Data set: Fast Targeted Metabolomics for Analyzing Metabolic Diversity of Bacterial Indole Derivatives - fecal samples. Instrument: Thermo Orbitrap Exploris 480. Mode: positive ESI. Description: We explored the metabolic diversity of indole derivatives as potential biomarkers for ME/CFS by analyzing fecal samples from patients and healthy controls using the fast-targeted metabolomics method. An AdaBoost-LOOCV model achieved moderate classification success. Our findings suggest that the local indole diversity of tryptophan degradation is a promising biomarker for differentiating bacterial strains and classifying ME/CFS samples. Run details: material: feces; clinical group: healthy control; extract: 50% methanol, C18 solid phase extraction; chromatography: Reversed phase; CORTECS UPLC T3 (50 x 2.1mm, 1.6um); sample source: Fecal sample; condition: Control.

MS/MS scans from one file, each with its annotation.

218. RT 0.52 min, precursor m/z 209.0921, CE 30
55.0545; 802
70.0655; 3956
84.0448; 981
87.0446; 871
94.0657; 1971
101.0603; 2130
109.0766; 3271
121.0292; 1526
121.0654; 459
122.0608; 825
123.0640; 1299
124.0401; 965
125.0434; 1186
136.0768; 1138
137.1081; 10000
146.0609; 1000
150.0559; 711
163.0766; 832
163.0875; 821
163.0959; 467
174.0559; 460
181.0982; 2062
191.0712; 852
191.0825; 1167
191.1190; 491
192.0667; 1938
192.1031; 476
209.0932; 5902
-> The ion is C10H13N2O3+.
Annotated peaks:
- 55.0545: C4H7+
- 70.0655: C4H8N+
- 84.0448: C4H6NO+
- 87.0446: C4H7O2+
- 94.0657: C6H8N+
- 101.0603: C5H9O2+
- 109.0766: C6H9N2+
- 121.0292: C7H5O2+ (loss of C3H8N2O)
- 121.0654: C8H9O+ (loss of C2H4N2O2)
- 122.0608: C7H8NO+ (loss of C3H5NO2)
- 124.0401: C6H6NO2+ (loss of C4H7NO)
- 136.0768: C8H10NO+ (loss of C2H3NO2)
- 137.1081: C8H13N2+ (loss of C2O3)
- 146.0609: C9H8NO+ (loss of CH5NO2)
- 150.0559: C8H8NO2+ (loss of C2H5NO)
- 163.0875: C9H11N2O+ (loss of CH2O2)
- 174.0559: C10H8NO2+ (loss of H2O + NH3)
- 181.0982: C9H13N2O2+ (loss of CO)
- 191.0825: C10H11N2O2+ (loss of H2O)
- 192.0667: C10H10NO3+ (loss of NH3)
- 209.0932: C10H13N2O3+ precursor

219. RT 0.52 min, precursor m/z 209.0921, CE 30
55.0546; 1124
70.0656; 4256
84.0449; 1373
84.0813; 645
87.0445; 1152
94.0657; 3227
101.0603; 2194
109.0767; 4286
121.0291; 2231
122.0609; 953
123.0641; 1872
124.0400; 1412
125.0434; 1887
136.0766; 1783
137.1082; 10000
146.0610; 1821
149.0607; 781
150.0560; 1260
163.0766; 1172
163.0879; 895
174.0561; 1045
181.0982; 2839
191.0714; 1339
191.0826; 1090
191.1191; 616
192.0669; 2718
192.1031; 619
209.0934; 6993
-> The ion is C10H13N2O3+.
Annotated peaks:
- 55.0546: C4H7+
- 70.0656: C4H8N+
- 84.0449: C4H6NO+
- 84.0813: C5H10N+
- 87.0445: C4H7O2+
- 94.0657: C6H8N+
- 101.0603: C5H9O2+
- 109.0767: C6H9N2+
- 121.0291: C7H5O2+ (loss of C3H8N2O)
- 122.0609: C7H8NO+ (loss of C3H5NO2)
- 124.0400: C6H6NO2+ (loss of C4H7NO)
- 136.0766: C8H10NO+ (loss of C2H3NO2)
- 137.1082: C8H13N2+ (loss of C2O3)
- 146.0610: C9H8NO+ (loss of CH5NO2)
- 149.0607: C9H9O2+ (loss of CH4N2O)
- 150.0560: C8H8NO2+ (loss of C2H5NO)
- 163.0879: C9H11N2O+ (loss of CH2O2)
- 174.0561: C10H8NO2+ (loss of H2O + NH3)
- 181.0982: C9H13N2O2+ (loss of CO)
- 191.0826: C10H11N2O2+ (loss of H2O)
- 192.0669: C10H10NO3+ (loss of NH3)
- 209.0934: C10H13N2O3+ precursor

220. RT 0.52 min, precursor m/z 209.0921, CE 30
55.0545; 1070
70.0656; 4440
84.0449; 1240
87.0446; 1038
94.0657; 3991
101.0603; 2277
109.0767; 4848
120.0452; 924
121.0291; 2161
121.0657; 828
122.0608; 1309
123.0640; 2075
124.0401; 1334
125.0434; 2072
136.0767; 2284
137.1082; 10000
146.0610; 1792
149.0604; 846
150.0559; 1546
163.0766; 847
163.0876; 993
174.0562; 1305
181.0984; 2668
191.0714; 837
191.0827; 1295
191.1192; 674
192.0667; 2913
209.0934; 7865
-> The ion is C10H13N2O3+.
Annotated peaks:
- 55.0545: C4H7+
- 70.0656: C4H8N+
- 84.0449: C4H6NO+
- 87.0446: C4H7O2+
- 94.0657: C6H8N+
- 101.0603: C5H9O2+
- 109.0767: C6H9N2+
- 120.0452: C7H6NO+ (loss of C3H7NO2)
- 121.0291: C7H5O2+ (loss of C3H8N2O)
- 121.0657: C8H9O+ (loss of C2H4N2O2)
- 122.0608: C7H8NO+ (loss of C3H5NO2)
- 124.0401: C6H6NO2+ (loss of C4H7NO)
- 136.0767: C8H10NO+ (loss of C2H3NO2)
- 137.1082: C8H13N2+ (loss of C2O3)
- 146.0610: C9H8NO+ (loss of CH5NO2)
- 149.0604: C9H9O2+ (loss of CH4N2O)
- 150.0559: C8H8NO2+ (loss of C2H5NO)
- 163.0876: C9H11N2O+ (loss of CH2O2)
- 174.0562: C10H8NO2+ (loss of H2O + NH3)
- 181.0984: C9H13N2O2+ (loss of CO)
- 191.0827: C10H11N2O2+ (loss of H2O)
- 192.0667: C10H10NO3+ (loss of NH3)
- 209.0934: C10H13N2O3+ precursor

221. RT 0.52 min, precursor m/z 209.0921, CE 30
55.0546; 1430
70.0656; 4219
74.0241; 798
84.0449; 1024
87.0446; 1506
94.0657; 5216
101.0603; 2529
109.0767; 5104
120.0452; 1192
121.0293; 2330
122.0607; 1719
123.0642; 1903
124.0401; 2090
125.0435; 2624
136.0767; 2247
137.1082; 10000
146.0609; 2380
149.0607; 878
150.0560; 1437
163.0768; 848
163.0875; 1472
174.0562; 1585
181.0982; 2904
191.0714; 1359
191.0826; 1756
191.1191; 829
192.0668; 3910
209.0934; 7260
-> The ion is C10H13N2O3+.
Annotated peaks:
- 55.0546: C4H7+
- 70.0656: C4H8N+
- 74.0241: C2H4NO2+
- 84.0449: C4H6NO+
- 87.0446: C4H7O2+
- 94.0657: C6H8N+
- 101.0603: C5H9O2+
- 109.0767: C6H9N2+
- 120.0452: C7H6NO+ (loss of C3H7NO2)
- 121.0293: C7H5O2+ (loss of C3H8N2O)
- 122.0607: C7H8NO+ (loss of C3H5NO2)
- 124.0401: C6H6NO2+ (loss of C4H7NO)
- 136.0767: C8H10NO+ (loss of C2H3NO2)
- 137.1082: C8H13N2+ (loss of C2O3)
- 146.0609: C9H8NO+ (loss of CH5NO2)
- 149.0607: C9H9O2+ (loss of CH4N2O)
- 150.0560: C8H8NO2+ (loss of C2H5NO)
- 163.0875: C9H11N2O+ (loss of CH2O2)
- 174.0562: C10H8NO2+ (loss of H2O + NH3)
- 181.0982: C9H13N2O2+ (loss of CO)
- 191.0826: C10H11N2O2+ (loss of H2O)
- 192.0668: C10H10NO3+ (loss of NH3)
- 209.0934: C10H13N2O3+ precursor

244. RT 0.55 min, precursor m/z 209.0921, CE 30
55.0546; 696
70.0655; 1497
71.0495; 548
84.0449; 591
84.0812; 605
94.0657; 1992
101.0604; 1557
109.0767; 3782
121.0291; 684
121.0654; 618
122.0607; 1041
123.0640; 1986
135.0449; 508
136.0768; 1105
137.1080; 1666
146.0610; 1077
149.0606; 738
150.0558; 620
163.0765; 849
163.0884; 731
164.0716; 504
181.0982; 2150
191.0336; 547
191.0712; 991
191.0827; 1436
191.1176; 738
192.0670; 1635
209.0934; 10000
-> The ion is C10H13N2O3+.
Annotated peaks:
- 55.0546: C4H7+
- 70.0655: C4H8N+
- 71.0495: C4H7O+
- 84.0449: C4H6NO+
- 84.0812: C5H10N+
- 94.0657: C6H8N+
- 101.0604: C5H9O2+
- 109.0767: C6H9N2+
- 121.0291: C7H5O2+ (loss of C3H8N2O)
- 121.0654: C8H9O+ (loss of C2H4N2O2)
- 122.0607: C7H8NO+ (loss of C3H5NO2)
- 135.0449: C8H7O2+ (loss of C2H6N2O)
- 136.0768: C8H10NO+ (loss of C2H3NO2)
- 137.1080: C8H13N2+ (loss of C2O3)
- 146.0610: C9H8NO+ (loss of CH5NO2)
- 149.0606: C9H9O2+ (loss of CH4N2O)
- 150.0558: C8H8NO2+ (loss of C2H5NO)
- 163.0884: C9H11N2O+ (loss of CH2O2)
- 164.0716: C9H10NO2+ (loss of CH3NO)
- 181.0982: C9H13N2O2+ (loss of CO)
- 191.0827: C10H11N2O2+ (loss of H2O)
- 192.0670: C10H10NO3+ (loss of NH3)
- 209.0934: C10H13N2O3+ precursor

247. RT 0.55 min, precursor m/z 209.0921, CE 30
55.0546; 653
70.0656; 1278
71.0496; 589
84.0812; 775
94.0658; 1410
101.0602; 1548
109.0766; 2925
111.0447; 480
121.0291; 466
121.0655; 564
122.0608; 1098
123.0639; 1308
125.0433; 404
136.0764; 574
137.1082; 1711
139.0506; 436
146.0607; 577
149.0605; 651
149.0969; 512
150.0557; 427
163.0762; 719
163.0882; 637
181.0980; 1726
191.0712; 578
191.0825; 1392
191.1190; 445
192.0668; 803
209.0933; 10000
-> The ion is C10H13N2O3+.
Annotated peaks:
- 55.0546: C4H7+
- 70.0656: C4H8N+
- 71.0496: C4H7O+
- 84.0812: C5H10N+
- 94.0658: C6H8N+
- 101.0602: C5H9O2+
- 109.0766: C6H9N2+
- 111.0447: C6H7O2+ (loss of C4H6N2O)
- 121.0291: C7H5O2+ (loss of C3H8N2O)
- 121.0655: C8H9O+ (loss of C2H4N2O2)
- 122.0608: C7H8NO+ (loss of C3H5NO2)
- 136.0764: C8H10NO+ (loss of C2H3NO2)
- 137.1082: C8H13N2+ (loss of C2O3)
- 139.0506: C6H7N2O2+ (loss of C4H6O)
- 146.0607: C9H8NO+ (loss of CH5NO2)
- 149.0605: C9H9O2+ (loss of CH4N2O)
- 150.0557: C8H8NO2+ (loss of C2H5NO)
- 163.0882: C9H11N2O+ (loss of CH2O2)
- 181.0980: C9H13N2O2+ (loss of CO)
- 191.0825: C10H11N2O2+ (loss of H2O)
- 192.0668: C10H10NO3+ (loss of NH3)
- 209.0933: C10H13N2O3+ precursor

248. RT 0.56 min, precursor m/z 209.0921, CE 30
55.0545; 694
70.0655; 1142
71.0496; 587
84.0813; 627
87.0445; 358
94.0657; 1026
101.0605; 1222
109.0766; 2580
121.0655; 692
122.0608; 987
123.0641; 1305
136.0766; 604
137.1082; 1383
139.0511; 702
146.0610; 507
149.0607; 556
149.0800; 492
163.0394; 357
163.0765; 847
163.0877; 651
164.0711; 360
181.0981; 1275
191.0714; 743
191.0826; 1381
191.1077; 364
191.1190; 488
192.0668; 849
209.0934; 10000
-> The ion is C10H13N2O3+.
Annotated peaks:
- 55.0545: C4H7+
- 70.0655: C4H8N+
- 71.0496: C4H7O+
- 84.0813: C5H10N+
- 87.0445: C4H7O2+
- 94.0657: C6H8N+
- 101.0605: C5H9O2+
- 109.0766: C6H9N2+
- 121.0655: C8H9O+ (loss of C2H4N2O2)
- 122.0608: C7H8NO+ (loss of C3H5NO2)
- 136.0766: C8H10NO+ (loss of C2H3NO2)
- 137.1082: C8H13N2+ (loss of C2O3)
- 139.0511: C6H7N2O2+ (loss of C4H6O)
- 146.0610: C9H8NO+ (loss of CH5NO2)
- 149.0607: C9H9O2+ (loss of CH4N2O)
- 163.0394: C9H7O3+ (loss of CH6N2)
- 163.0877: C9H11N2O+ (loss of CH2O2)
- 164.0711: C9H10NO2+ (loss of CH3NO)
- 181.0981: C9H13N2O2+ (loss of CO)
- 191.0826: C10H11N2O2+ (loss of H2O)
- 192.0668: C10H10NO3+ (loss of NH3)
- 209.0934: C10H13N2O3+ precursor

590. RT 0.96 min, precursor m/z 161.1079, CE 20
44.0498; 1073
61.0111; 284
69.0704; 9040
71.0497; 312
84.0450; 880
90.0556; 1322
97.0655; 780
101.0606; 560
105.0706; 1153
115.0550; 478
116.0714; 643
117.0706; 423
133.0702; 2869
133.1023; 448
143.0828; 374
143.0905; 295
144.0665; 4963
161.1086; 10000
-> Likely formula C10H12N2 ([M+H]+, ion C10H13N2+).
Chance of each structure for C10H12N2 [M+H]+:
- tolazoline, c1ccc(CC2=NCCN2)cc1, p=0.16
- Tryptamine, NCCc1c[nH]c2ccccc12, p=0.03
- other, p=0.81
Annotated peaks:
- 44.0498: C2H6N+
- 69.0704: C5H9+ (loss of C5H4N2)
- 105.0706: C8H9+ (loss of C2H4N2)
- 115.0550: C9H7+ (loss of CH6N2)
- 117.0706: C9H9+ (loss of CH4N2)
- 161.1086: C10H13N2+ precursor

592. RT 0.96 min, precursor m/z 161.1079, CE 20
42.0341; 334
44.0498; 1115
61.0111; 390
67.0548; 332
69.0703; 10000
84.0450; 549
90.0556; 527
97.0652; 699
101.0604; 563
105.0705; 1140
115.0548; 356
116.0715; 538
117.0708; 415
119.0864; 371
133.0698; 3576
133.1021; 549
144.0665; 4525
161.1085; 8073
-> Likely formula C10H12N2 ([M+H]+, ion C10H13N2+).
Chance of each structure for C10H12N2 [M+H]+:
- tolazoline, c1ccc(CC2=NCCN2)cc1, p=0.16
- Tryptamine, NCCc1c[nH]c2ccccc12, p=0.03
- other, p=0.81
Annotated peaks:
- 44.0498: C2H6N+
- 69.0703: C5H9+ (loss of C5H4N2)
- 105.0705: C8H9+ (loss of C2H4N2)
- 117.0708: C9H9+ (loss of CH4N2)
- 161.1085: C10H13N2+ precursor

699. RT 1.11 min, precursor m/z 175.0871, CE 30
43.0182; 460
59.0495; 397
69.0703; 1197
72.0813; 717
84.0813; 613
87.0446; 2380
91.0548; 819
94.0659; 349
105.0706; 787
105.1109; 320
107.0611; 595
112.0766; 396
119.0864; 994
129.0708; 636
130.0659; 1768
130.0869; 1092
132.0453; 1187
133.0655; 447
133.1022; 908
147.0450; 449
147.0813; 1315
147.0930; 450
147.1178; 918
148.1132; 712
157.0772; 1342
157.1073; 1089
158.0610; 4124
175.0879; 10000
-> The ion is C10H11N2O+.
Annotated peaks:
- 43.0182: C2H3O+
- 59.0495: C3H7O+
- 91.0548: C7H7+ (loss of C3H4N2O)
- 94.0659: C6H8N+ (loss of C4H3NO)
- 105.0706: C8H9+ (loss of C2H2N2O)
- 107.0611: C6H7N2+ (loss of C4H4O)
- 119.0864: C9H11+ (loss of CN2O)
- 130.0659: C9H8N+ (loss of CH3NO)
- 132.0453: C8H6NO+ (loss of C2H5N)
- 133.0655: C9H9O+ (loss of CH2N2)
- 147.0930: C9H11N2+ (loss of CO)
- 157.0772: C10H9N2+ (loss of H2O)
- 158.0610: C10H8NO+ (loss of NH3)
- 175.0879: C10H11N2O+ precursor

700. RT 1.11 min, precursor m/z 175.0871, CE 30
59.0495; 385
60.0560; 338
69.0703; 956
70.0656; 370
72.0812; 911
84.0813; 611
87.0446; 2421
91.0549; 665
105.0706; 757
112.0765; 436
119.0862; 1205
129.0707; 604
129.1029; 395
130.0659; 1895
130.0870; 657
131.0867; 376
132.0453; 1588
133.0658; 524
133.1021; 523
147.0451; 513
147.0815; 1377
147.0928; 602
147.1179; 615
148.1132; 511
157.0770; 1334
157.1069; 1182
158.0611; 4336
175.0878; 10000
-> The ion is C10H11N2O+.
Annotated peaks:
- 59.0495: C3H7O+
- 70.0656: C4H8N+
- 91.0549: C7H7+ (loss of C3H4N2O)
- 105.0706: C8H9+ (loss of C2H2N2O)
- 119.0862: C9H11+ (loss of CN2O)
- 130.0659: C9H8N+ (loss of CH3NO)
- 132.0453: C8H6NO+ (loss of C2H5N)
- 133.0658: C9H9O+ (loss of CH2N2)
- 147.0928: C9H11N2+ (loss of CO)
- 157.0770: C10H9N2+ (loss of H2O)
- 158.0611: C10H8NO+ (loss of NH3)
- 175.0878: C10H11N2O+ precursor

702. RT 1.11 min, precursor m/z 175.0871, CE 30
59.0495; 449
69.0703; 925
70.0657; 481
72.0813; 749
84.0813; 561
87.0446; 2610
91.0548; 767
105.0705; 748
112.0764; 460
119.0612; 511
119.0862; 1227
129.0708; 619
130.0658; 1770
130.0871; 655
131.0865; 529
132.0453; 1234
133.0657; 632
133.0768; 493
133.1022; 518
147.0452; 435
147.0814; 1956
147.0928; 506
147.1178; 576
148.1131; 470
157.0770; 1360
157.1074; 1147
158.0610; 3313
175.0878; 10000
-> The ion is C10H11N2O+.
Annotated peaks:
- 59.0495: C3H7O+
- 70.0657: C4H8N+
- 91.0548: C7H7+ (loss of C3H4N2O)
- 105.0705: C8H9+ (loss of C2H2N2O)
- 119.0612: C7H7N2+ (loss of C3H4O)
- 119.0862: C9H11+ (loss of CN2O)
- 130.0658: C9H8N+ (loss of CH3NO)
- 132.0453: C8H6NO+ (loss of C2H5N)
- 133.0657: C9H9O+ (loss of CH2N2)
- 133.0768: C8H9N2+ (loss of C2H2O)
- 147.0928: C9H11N2+ (loss of CO)
- 157.0770: C10H9N2+ (loss of H2O)
- 158.0610: C10H8NO+ (loss of NH3)
- 175.0878: C10H11N2O+ precursor
